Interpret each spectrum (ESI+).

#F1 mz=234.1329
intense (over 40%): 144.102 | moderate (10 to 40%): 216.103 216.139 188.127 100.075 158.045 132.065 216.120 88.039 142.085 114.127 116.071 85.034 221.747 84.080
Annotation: Ion formula C10H20NO5+; adduct and structure open. Eluted at 0.6 min.
Peaks: 84.080 = C5H10N+ (loss of C5H10O5); 88.039 = C3H6NO2+ (loss of C7H14O3); 100.075 = C5H10NO+ (loss of C5H10O4); 114.127 = C7H16N+ (loss of C3H4O5); 116.071 = C5H10NO2+ (loss of C5H10O3); 132.065 = C5H10NO3+ (loss of C5H10O2); 142.085 = C7H12NO2+ (loss of C3H8O3); 144.102 = C7H14NO2+ (loss of C3H6O3); 188.127 = C9H18NO3+ (loss of CH2O2)

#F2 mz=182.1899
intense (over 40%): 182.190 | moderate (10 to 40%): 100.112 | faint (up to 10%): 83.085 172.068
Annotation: Ion formula C12H24N+; adduct and structure open. Eluted at 2.9 min.
Peaks: 83.085 = C6H11+ (loss of C6H13N); 100.112 = C6H14N+ (loss of C6H10); 182.190 = precursor

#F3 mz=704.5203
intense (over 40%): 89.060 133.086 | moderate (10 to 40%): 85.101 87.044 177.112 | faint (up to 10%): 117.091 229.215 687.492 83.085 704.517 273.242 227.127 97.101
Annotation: Formula only (level 4): C38H74NO8P, [M+H]+. Eluted at 5.9 min.
Peaks: 83.085 = C6H11+; 85.101 = C6H13+; 87.044 = C4H7O2+; 117.091 = C6H13O2+; 229.215 = C14H29O2+; 687.492 = C38H72O8P+ (loss of NH3); 704.517 = precursor

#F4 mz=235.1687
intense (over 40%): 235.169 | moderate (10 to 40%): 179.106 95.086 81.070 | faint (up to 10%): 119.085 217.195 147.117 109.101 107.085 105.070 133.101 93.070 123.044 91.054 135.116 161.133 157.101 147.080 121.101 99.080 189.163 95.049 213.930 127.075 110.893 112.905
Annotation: Ion formula C15H23O2+; adduct and structure open. Eluted at 5.9 min.
Peaks: 81.070 = C6H9+ (loss of C9H14O2); 91.054 = C7H7+ (loss of C8H16O2); 93.070 = C7H9+ (loss of C8H14O2); 95.049 = C6H7O+ (loss of C9H16O); 95.086 = C7H11+ (loss of C8H12O2); 99.080 = C6H11O+ (loss of C9H12O); 105.070 = C8H9+ (loss of C7H14O2); 107.085 = C8H11+ (loss of C7H12O2); 109.101 = C8H13+ (loss of C7H10O2); 119.085 = C9H11+ (loss of C6H12O2); 121.101 = C9H13+ (loss of C6H10O2); 123.044 = C7H7O2+ (loss of C8H16); 127.075 = C7H11O2+ (loss of C8H12); 133.101 = C10H13+ (loss of C5H10O2); 135.116 = C10H15+ (loss of C5H8O2); 147.080 = C10H11O+ (loss of C5H12O); 147.117 = C11H15+ (loss of C4H8O2); 157.101 = C12H13+ (loss of C3H10O2); 161.133 = C12H17+ (loss of C3H6O2); 179.106 = C11H15O2+ (loss of C4H8); 189.163 = C14H21+ (loss of CH2O2); 235.169 = precursor

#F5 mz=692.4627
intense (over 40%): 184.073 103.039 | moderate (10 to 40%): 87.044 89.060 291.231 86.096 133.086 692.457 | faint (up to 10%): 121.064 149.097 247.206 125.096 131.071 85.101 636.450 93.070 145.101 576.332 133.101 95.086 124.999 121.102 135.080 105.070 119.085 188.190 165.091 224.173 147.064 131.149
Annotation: Formula only (level 4): ion C39H67NO7P+; adduct uncertain. Eluted at 6.4 min.
Peaks: 85.101 = C6H13+; 86.096 = C5H12N+; 87.044 = C4H7O2+; 93.070 = C7H9+; 95.086 = C7H11+; 103.039 = C4H7O3+; 105.070 = C8H9+; 119.085 = C9H11+; 121.064 = C8H9O+; 121.102 = C9H13+; 124.999 = C2H6O4P+; 125.096 = C8H13O+; 131.071 = C6H11O3+; 133.101 = C10H13+; 135.080 = C9H11O+; 145.101 = C11H13+; 147.064 = C6H11O4+; 149.097 = C10H13O+; 165.091 = C10H13O2+; 184.073 = C5H15NO4P+; 291.231 = C19H31O2+; 692.457 = precursor

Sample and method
Organism listed for the study: Homo sapiens
MS platform: Q Exactive
Run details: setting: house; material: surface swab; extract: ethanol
Study: Homechem LCMS data
